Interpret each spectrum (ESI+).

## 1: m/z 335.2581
71.086 Th, 2615 [C5H11+]
81.070 Th, 1683 [C6H9+]
93.070 Th, 903 [C7H9+]
95.085 Th, 1022 [C7H11+]
99.080 Th, 1832 [C6H11O+]
105.070 Th, 825 [C8H9+]
107.085 Th, 851 [C8H11+]
109.065 Th, 817
119.086 Th, 930 [C9H11+]
133.101 Th, 866 [C10H13+]
145.101 Th, 817 [C11H13+]
165.127 Th, 10000 [C11H17O+]
317.248 Th, 1194 [C21H33O2+]
335.258 Th, 4150 [precursor]
ID: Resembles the [M+H-H2O]+ spectrum of FA 18:2;O (m/z 279.2319); the precursor differs by +C3H4O. Ion formula C21H35O3+. The scaffold is a hypothesis. RT = 8.0 min

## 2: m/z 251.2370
67.055 Th, 1855 [C5H7+]
69.070 Th, 3867 [C5H9+]
81.070 Th, 4014 [C6H9+]
83.086 Th, 3638 [C6H11+]
95.086 Th, 4238 [C7H11+]
97.101 Th, 3452 [C7H13+]
107.086 Th, 1726 [C8H11+]
109.101 Th, 2559 [C8H13+]
111.117 Th, 1492 [C8H15+]
121.101 Th, 1917
135.117 Th, 2869
149.133 Th, 2130 [C11H17+]
233.227 Th, 4360 [C17H29+]
251.237 Th, 10000 [precursor]
ID: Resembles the [M+H-H2O]+ spectrum of FA 18:1 (m/z 265.2526); the precursor differs by -CH2. Ion formula C17H31O+. RT = 8.0 min

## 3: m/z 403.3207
69.070 Th, 667 [C5H9+]
81.070 Th, 1078 [C6H9+]
93.070 Th, 665 [C7H9+]
95.086 Th, 1251 [C7H11+]
107.085 Th, 1321 [C8H11+]
109.101 Th, 977 [C8H13+]
121.101 Th, 1194
123.117 Th, 551 [C9H15+]
135.117 Th, 1087
149.133 Th, 3506 [C11H17+]
163.148 Th, 10000 [C12H19+]
191.179 Th, 1459 [C14H23+]
385.310 Th, 865 [C26H41O2+]
403.321 Th, 1796 [precursor]
ID: Composition C26H43O3+; not identified further. RT = 8.0 min

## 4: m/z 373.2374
69.034 Th, 2092 [C4H5O+]
81.034 Th, 1542 [C5H5O+]
81.070 Th, 2026 [C6H9+]
95.049 Th, 4438 [C6H7O+]
95.086 Th, 2661 [C7H11+]
107.086 Th, 1760 [C8H11+]
135.080 Th, 10000 [C9H11O+]
147.117 Th, 1484 [C11H15+]
149.096 Th, 2164 [C10H13O+]
159.117 Th, 1565 [C12H15+]
271.206 Th, 1669 [C19H27O+]
295.206 Th, 2064 [C21H27O+]
313.215 Th, 1714 [C21H29O2+]
373.237 Th, 6353 [precursor]
ID: Composition C23H33O4+; not identified further. RT = 8.1 min

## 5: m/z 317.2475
57.070 Th, 1886 [C4H9+]
69.070 Th, 10000 [C5H9+]
83.086 Th, 2571 [C6H11+]
95.085 Th, 981 [C7H11+]
105.070 Th, 1021 [C8H9+]
107.086 Th, 1081 [C8H11+]
131.086 Th, 1155 [C10H11+]
145.101 Th, 2323 [C11H13+]
159.117 Th, 944 [C12H15+]
187.148 Th, 1948 [C14H19+]
191.106 Th, 1305 [C12H15O2+]
193.123 Th, 1437 [C12H17O2+]
201.164 Th, 2091 [C15H21+]
317.248 Th, 7114 [precursor]
ID: Composition C21H33O2+; not identified further. RT = 8.1 min

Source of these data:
Source given for the study: environmental samples
Acquired on: Q Exactive
Study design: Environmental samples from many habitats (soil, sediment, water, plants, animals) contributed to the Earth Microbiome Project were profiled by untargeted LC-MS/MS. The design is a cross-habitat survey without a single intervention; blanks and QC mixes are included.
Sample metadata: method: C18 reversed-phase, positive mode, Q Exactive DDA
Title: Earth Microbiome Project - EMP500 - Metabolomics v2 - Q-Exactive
